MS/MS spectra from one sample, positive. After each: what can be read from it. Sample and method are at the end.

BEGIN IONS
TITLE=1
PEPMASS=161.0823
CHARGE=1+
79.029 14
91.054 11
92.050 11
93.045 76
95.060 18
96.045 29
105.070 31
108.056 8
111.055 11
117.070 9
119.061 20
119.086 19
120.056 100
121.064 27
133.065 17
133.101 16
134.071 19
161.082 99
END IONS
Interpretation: Ion formula C8H9N4+; adduct and structure open. Observed at 11 s.
Annotated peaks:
  161.082 C8H9N4+ (precursor)
  134.071 C7H8N3+ loss of HCN
  121.064 C6H7N3+•
  120.056 C6H6N3+ loss of C2H3N
  119.061 C7H7N2+ loss of CH2N2
  108.056 C5H6N3+ loss of C3H3N
  95.060 C5H7N2+ loss of C3H2N2
  93.045 C5H5N2+ loss of C3H4N2
  92.050 C6H6N+ loss of C2H3N3
  79.029 C4H3N2+ loss of C4H6N2

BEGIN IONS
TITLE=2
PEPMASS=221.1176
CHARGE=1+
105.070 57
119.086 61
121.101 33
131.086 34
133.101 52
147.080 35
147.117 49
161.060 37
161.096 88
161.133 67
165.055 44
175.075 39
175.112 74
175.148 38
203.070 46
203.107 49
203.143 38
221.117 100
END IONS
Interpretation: C13H17O3+; most likely C13H16O3 as [M+H]+. No structure assigned. Observed at 17 s.
Annotated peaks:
  221.117 C13H17O3+ (precursor)
  203.107 C13H15O2+ loss of H2O
  175.112 C12H15O+ loss of CH2O2
  175.075 C11H11O2+ loss of C2H6O
  165.055 C9H9O3+ loss of C4H8
  161.096 C11H13O+ loss of C2H4O2
  161.060 C10H9O2+ loss of C3H8O
  147.117 C11H15+ loss of C2H2O3
  147.080 C10H11O+ loss of C3H6O2
  131.086 C10H11+ loss of C3H6O3
  121.101 C9H13+ loss of C4H4O3
  119.086 C9H11+ loss of C4H6O3
  105.070 C8H9+ loss of C5H8O3

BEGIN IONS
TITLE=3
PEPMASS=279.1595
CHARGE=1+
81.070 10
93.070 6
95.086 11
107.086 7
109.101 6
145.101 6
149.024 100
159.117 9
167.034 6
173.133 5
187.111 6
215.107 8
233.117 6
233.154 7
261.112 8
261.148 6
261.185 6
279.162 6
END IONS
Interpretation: C16H23O4+; most likely C16H22O4 as [M+H]+. No structure assigned. Likely class: Benzene and substituted derivatives. Observed at 19 s.
Ranked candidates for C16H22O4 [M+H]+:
  Dibutyl phthalate, CCCCOC(=O)c1ccccc1C(=O)OCCCC, p=16%
  other, p=84%
Annotated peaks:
  279.162 C16H23O4+ (precursor)
  261.148 C16H21O3+ loss of H2O
  233.154 C15H21O2+ loss of CH2O2
  233.117 C14H17O3+ loss of C2H6O
  215.107 C14H15O2+ loss of C2H8O2
  187.111 C13H15O+ loss of C3H8O3
  173.133 C13H17+ loss of C3H6O4
  167.034 C8H7O4+ loss of C8H16
  159.117 C12H15+ loss of C4H8O4
  149.024 C8H5O3+ loss of C8H18O
  145.101 C11H13+ loss of C5H10O4
  109.101 C8H13+ loss of C8H10O4
  107.086 C8H11+ loss of C8H12O4
  95.086 C7H11+ loss of C9H12O4
  93.070 C7H9+ loss of C9H14O4
  81.070 C6H9+ loss of C10H14O4

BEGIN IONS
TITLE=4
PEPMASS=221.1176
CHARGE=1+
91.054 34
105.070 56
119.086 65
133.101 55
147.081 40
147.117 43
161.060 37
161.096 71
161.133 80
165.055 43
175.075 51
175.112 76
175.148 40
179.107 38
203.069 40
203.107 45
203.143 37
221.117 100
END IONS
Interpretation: Ion formula C13H17O3+; adduct and structure open. Observed at 22 s.
Annotated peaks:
  221.117 C13H17O3+ (precursor)
  203.107 C13H15O2+ loss of H2O
  179.107 C11H15O2+ loss of C2H2O
  175.112 C12H15O+ loss of CH2O2
  175.075 C11H11O2+ loss of C2H6O
  165.055 C9H9O3+ loss of C4H8
  161.096 C11H13O+ loss of C2H4O2
  161.060 C10H9O2+ loss of C3H8O
  147.117 C11H15+ loss of C2H2O3
  147.081 C10H11O+ loss of C3H6O2
  119.086 C9H11+ loss of C4H6O3
  105.070 C8H9+ loss of C5H8O3
  91.054 C7H7+ loss of C6H10O3

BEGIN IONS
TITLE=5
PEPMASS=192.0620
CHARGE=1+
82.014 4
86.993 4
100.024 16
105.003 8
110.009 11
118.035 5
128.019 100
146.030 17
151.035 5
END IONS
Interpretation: Not annotated. Observed at 35 s.

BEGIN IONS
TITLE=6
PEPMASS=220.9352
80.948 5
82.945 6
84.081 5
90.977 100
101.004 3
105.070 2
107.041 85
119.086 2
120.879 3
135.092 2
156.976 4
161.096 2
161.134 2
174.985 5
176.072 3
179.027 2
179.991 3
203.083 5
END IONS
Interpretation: Unknown. Observed at 38 s.

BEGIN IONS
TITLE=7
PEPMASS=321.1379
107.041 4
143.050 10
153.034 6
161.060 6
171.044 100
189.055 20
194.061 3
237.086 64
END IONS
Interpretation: Unknown. Observed at 40 s.

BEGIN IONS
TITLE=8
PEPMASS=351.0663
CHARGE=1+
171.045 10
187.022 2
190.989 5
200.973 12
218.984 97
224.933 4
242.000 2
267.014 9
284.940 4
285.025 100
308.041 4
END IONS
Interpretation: Not annotated. Observed at 43 s.

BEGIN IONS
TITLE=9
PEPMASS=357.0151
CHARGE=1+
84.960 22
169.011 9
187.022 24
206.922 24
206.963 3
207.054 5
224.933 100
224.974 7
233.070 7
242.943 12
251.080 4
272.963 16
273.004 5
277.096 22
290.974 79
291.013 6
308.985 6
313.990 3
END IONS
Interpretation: No annotation. Observed at 44 s.

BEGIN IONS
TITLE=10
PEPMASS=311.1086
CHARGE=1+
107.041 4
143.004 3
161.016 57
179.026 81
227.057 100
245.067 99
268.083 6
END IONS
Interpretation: Unassigned. Observed at 44 s.

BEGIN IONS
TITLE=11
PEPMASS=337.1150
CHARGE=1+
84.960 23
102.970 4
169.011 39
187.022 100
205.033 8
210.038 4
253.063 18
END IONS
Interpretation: No annotation. Observed at 44 s.

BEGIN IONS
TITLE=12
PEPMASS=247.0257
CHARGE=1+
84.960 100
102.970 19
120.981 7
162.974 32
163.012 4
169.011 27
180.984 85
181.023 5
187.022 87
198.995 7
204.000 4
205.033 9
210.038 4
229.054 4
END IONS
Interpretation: No confident match or formula. Observed at 45 s.

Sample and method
Source given for the study: environmental samples
Mass spectrometer: Q Exactive
Preparation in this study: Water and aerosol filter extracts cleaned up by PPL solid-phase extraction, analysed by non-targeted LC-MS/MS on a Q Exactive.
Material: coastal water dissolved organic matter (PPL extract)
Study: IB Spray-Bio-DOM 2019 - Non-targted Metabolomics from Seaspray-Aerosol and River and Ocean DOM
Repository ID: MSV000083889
